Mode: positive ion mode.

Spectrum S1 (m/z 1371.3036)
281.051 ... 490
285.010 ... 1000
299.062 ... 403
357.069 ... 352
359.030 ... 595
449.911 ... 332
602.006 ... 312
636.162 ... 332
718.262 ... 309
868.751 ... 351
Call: Unknown. Eluted at 13.7 min. CE 35.

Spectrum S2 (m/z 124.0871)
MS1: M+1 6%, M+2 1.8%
42.034 ... 46 (C2H4N+ (loss of C4H6N2))
83.060 ... 14 (C4H7N2+ (loss of C2H3N))
84.044 ... 5
124.087 ... 1000 (C6H10N3+ precursor)
Call: The ion is C6H10N3+. Eluted at 13.7 min. CE 35.

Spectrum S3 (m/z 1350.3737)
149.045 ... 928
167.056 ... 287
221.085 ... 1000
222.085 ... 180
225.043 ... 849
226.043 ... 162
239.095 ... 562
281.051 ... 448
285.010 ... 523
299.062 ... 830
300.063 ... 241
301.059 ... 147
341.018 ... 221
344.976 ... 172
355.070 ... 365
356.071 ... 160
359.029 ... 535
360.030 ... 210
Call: No confident match or formula. Eluted at 13.9 min. CE 35.

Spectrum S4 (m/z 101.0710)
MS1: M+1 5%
59.060 ... 1000 (C2H7N2+ (loss of C2H2O))
60.044 ... 118 (C2H6NO+ (loss of C2H3N))
60.064 ... 25
101.071 ... 305 (C4H9N2O+ precursor)
Call: C4H9N2O+; most likely C4H8N2O as [M+H]+. No structure assigned. Eluted at 14.1 min. CE 35.

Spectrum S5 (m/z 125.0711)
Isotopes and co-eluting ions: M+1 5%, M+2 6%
56.050 ... 6 (C3H6N+ (loss of C3H3NO))
80.049 ... 10 (C5H6N+ (loss of CH3NO))
81.034 ... 6 (C5H5O+ (loss of CH4N2))
82.065 ... 20 (C5H8N+ (loss of HNCO))
84.044 ... 40 (C4H6NO+ (loss of C2H3N))
84.081 ... 17
96.068 ... 50
97.076 ... 133 (C5H9N2+ (loss of CO))
98.060 ... 12 (C5H8NO+ (loss of HCN))
98.079 ... 9
108.044 ... 35 (C6H6NO+ (loss of NH3))
109.076 ... 21
125.071 ... 1000 (C6H9N2O+ precursor)
Call: The ion is C6H9N2O+. Eluted at 14.3 min. CE 35.

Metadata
Instrument: Thermo Orbitrap Exploris 480
Run type: pooled QC
Run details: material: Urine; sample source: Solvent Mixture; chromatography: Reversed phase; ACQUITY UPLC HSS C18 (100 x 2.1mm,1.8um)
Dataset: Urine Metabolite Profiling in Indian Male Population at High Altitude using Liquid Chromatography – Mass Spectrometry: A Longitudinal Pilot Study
